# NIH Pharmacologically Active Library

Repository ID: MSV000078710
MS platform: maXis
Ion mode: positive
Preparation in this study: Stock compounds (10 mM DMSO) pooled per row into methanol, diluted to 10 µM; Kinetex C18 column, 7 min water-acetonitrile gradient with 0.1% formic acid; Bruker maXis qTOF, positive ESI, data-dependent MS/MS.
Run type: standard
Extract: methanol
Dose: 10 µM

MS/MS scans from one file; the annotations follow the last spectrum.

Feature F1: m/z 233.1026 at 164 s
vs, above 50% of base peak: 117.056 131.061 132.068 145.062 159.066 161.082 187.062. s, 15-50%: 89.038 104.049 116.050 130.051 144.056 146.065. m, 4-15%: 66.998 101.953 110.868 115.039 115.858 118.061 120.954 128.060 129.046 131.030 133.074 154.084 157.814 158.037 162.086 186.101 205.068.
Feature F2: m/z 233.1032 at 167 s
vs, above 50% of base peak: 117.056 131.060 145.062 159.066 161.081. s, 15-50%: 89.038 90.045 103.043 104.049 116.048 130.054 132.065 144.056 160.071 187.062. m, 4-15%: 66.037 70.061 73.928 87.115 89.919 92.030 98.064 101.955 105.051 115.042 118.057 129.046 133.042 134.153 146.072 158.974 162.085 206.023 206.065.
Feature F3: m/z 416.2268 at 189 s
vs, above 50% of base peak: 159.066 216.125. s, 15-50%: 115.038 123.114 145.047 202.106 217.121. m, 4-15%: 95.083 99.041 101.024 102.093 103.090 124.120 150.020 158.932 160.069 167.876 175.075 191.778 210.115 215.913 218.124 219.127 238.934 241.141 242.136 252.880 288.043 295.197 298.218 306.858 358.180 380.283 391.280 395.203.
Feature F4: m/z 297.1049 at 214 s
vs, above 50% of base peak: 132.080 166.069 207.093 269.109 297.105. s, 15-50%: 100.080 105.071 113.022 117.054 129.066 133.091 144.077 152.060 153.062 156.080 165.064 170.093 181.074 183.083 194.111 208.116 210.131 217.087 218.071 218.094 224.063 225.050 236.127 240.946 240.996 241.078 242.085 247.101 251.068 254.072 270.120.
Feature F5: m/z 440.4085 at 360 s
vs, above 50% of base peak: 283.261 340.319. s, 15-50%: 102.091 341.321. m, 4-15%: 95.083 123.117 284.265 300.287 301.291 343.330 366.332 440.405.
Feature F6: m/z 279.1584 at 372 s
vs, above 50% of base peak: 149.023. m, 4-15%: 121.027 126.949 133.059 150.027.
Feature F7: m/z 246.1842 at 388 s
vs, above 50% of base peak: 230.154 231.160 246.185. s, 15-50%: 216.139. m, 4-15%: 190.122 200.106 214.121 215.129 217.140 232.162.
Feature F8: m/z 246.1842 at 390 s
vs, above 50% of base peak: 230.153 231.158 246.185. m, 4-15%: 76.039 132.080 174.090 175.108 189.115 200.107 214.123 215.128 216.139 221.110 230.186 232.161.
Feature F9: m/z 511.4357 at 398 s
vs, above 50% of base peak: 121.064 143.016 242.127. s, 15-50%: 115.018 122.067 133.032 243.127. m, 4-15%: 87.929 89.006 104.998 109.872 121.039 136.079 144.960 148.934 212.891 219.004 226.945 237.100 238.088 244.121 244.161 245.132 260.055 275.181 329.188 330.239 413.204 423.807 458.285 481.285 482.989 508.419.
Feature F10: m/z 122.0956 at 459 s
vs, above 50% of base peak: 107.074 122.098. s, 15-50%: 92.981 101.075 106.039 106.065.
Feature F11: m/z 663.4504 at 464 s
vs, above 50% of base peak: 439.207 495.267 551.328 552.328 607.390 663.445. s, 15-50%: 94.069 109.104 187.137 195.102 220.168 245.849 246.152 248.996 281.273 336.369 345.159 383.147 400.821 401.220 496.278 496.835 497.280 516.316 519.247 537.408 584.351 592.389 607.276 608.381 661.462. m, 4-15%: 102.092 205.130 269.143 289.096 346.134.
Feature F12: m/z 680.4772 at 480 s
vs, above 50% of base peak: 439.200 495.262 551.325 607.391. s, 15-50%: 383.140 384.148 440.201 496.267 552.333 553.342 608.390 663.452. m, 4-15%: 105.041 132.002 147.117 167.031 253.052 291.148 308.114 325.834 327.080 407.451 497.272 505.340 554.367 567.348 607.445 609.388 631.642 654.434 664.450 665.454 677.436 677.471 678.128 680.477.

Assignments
F1 (233.1026): Composition C11H13N4O2+; not identified further.
Peak formulas, by exact mass: 89.038 C7H5+; 104.049 C7H6N+; 116.050 C8H6N+; 131.061 C8H7N2+; 144.056 C8H6N3+ (C3H7NO2 lost); 159.066 C8H7N4+ (C3H6O2 lost); 161.082 C8H9N4+ (C3H4O2 lost); 187.062 C9H7N4O+ (C2H6O lost)
F2 (233.1032): Composition C11H13N4O2+; not identified further.
Peak formulas, by exact mass: 89.038 C7H5+; 104.049 C7H6N+; 116.048 C8H6N+; 129.046 C8H5N2+; 131.060 C8H7N2+; 144.056 C8H6N3+ (C3H7NO2 lost); 146.072 C8H8N3+ (C3H5NO2 lost); 159.066 C8H7N4+ (C3H6O2 lost); 161.081 C8H9N4+ (C3H4O2 lost); 187.062 C9H7N4O+ (C2H6O lost)
F3 (416.2268): Ion C20H34NO8+, likely [M+H]+ of C20H33NO8; structure open.
Chance of each structure for C20H33NO8 [M+H]+: COC(=O)CCC(=O)OCCN1C(C)(C)CC(OC(=O)CCC(=O)O)CC1(C)C (in silico) (0.17); other (0.83)
Peak formulas, by exact mass: 101.024 C4H5O3+; 102.093 C5H12NO+; 115.038 C5H7O3+; 150.020 C7H4NO3+; 159.066 C7H11O4+; 175.075 C11H11O2+; 202.106 C9H16NO4+; 216.125 C10H18NO4+; 217.121 C14H17O2+; 241.141 C13H21O4+; 242.136 C12H20NO4+
F4 (297.1049): [M+H]+ of C17H16N2OS: Bentazepam, O=C1CN=C(c2ccccc2)c2c(sc3c2CCCC3)N1.
Chance of each structure for C17H16N2OS [M+H]+: Bentazepam, O=C1CN=C(c2ccccc2)c2c(sc3c2CCCC3)N1 (1.00); other (0.00)
Peak formulas, by exact mass: 132.080 C9H10N+; 156.080 C11H10N+; 166.069 C9H12NS+; 181.074 C12H9N2+; 218.094 C16H12N+ (CH5NOS lost); 225.050 C13H9N2S+ (C4H8O lost); 241.078 C14H13N2S+ (C3H4O lost); 269.109 C16H17N2S+ (CO lost); 297.105 C17H17N2OS+ precursor
F5 (440.4085): Ion C27H54NO3+, likely [M+H]+ of C27H53NO3; structure open. Likely class: Fatty Acyls.
Chance of each structure for C27H53NO3 [M+H]+: CCCCCCCCCCCCCCCC(=O)OCCN1C(C)(C)CC(O)CC1(C)C (in silico) (0.21); other (0.79)
Peak formulas, by exact mass: 102.091 C5H12NO+; 123.117 C9H15+; 283.261 C18H35O2+; 300.287 C18H38NO2+; 340.319 C21H42NO2+; 366.332 C23H44NO2+ (C4H10O lost); 440.405 C27H54NO3+ precursor
F6 (279.1584): Ion C16H23O4+, likely [M+H]+ of C16H22O4; structure open. Likely class: Benzene and substituted derivatives.
Chance of each structure for C16H22O4 [M+H]+: Dibutyl phthalate, CCCCOC(=O)c1ccccc1C(=O)OCCCC (0.24); Diisobutyl phthalate, CC(C)COC(=O)c1ccccc1C(=O)OCC(C)C (0.04); other (0.72)
Peak formulas, by exact mass: 121.027 C7H5O2+; 149.023 C8H5O3+
F7 (246.1842): Ion C16H24NO+, likely [M+H]+ of C16H23NO; structure open.
Chance of each structure for C16H23NO [M+H]+: 5,7-ditert-butyl-2-methyl-1,3-benzoxazole, Cc1nc2cc(C(C)(C)C)cc(C(C)(C)C)c2o1 (0.33); 6,8-ditert-butyl-2H-pyrano[2,3-c]pyridine, CC(C)(C)c1cc2c(c(C(C)(C)C)n1)OCC=C2 (0.04); other (0.63)
Peak formulas, by exact mass: 190.122 C12H16NO+ (C4H8 lost); 216.139 C14H18NO+ (C2H6 lost); 230.154 C15H20NO+ (CH4 lost); 246.185 C16H24NO+ precursor
F8 (246.1842): Ion C16H24NO+, likely [M+H]+ of C16H23NO; structure open.
Chance of each structure for C16H23NO [M+H]+: 5,7-ditert-butyl-2-methyl-1,3-benzoxazole, Cc1nc2cc(C(C)(C)C)cc(C(C)(C)C)c2o1 (0.33); 6,8-ditert-butyl-2H-pyrano[2,3-c]pyridine, CC(C)(C)c1cc2c(c(C(C)(C)C)n1)OCC=C2 (0.04); other (0.63)
Peak formulas, by exact mass: 132.080 C9H10N+; 174.090 C11H12NO+ (C5H12 lost); 216.139 C14H18NO+ (C2H6 lost); 230.153 C15H20NO+ (CH4 lost); 246.185 C16H24NO+ precursor
F9 (511.4357): [M]+ of C32H55N4O: Thonzonium, CCCCCCCCCCCCCCCC[N+](C)(C)CCN(Cc1ccc(OC)cc1)c1ncccn1, or an isomer much like it. Likely class: Phenol ethers.
Chance of each structure for C32H55N4O [M]+: Thonzonium, CCCCCCCCCCCCCCCC[N+](C)(C)CCN(Cc1ccc(OC)cc1)c1ncccn1 (1.00); other (0.00)
Peak formulas, by exact mass: 121.039 C6H5N2O+; 121.064 C8H9O+; 237.100 C15H13N2O+; 242.127 C14H16N3O+; 245.132 C19H17+; 275.181 C21H23+
F10 (122.0956): Ion C8H12N+, likely [M+H]+ of C8H11N; structure open.
Chance of each structure for C8H11N [M+H]+: N,N-Dimethylaniline, CN(C)c1ccccc1 (0.32); 3,5-Xylidine, Cc1cc(C)cc(N)c1 (0.04); other (0.64)
Peak formulas, by exact mass: 106.065 C7H8N+ (CH4 lost); 122.098 C8H12N+ precursor
F11 (663.4504): Composition C42H64O4P+; not identified further.
Chance of each structure for C42H63O4P [M+H]+: Tris(2,4-di-tert-butylphenyl)phosphate, CC(C)(C)c1ccc(OP(=O)(Oc2ccc(C(C)(C)C)cc2C(C)(C)C)Oc2ccc(C(C)(C)C)cc2C(C)(C)C)c(C(C)(C)C)c1 (0.21); other (0.79)
Peak formulas, by exact mass: 289.096 C16H18O3P+; 401.220 C24H34O3P+; 439.207 C26H32O4P+; 495.267 C30H40O4P+; 497.280 C30H42O4P+; 551.328 C34H48O4P+; 607.390 C38H56O4P+ (C4H8 lost); 663.445 C42H64O4P+ precursor
F12 (680.4772): Composition C42H67NO4P+; not identified further. Likely class: Organic phosphoric acids and derivatives.
Peak formulas, by exact mass: 147.117 C11H15+; 383.140 C22H24O4P+; 439.200 C26H32O4P+; 440.201 C25H31NO4P+; 495.262 C30H40O4P+; 505.340 C30H50O4P+; 551.325 C34H48O4P+; 553.342 C34H50O4P+; 607.391 C38H56O4P+ (C4H11N lost); 608.390 C37H55NO4P+ (C5H12 lost); 663.452 C42H64O4P+ (NH3 lost); 664.450 C41H63NO4P+ (CH4 lost); 680.477 C42H67NO4P+ precursor
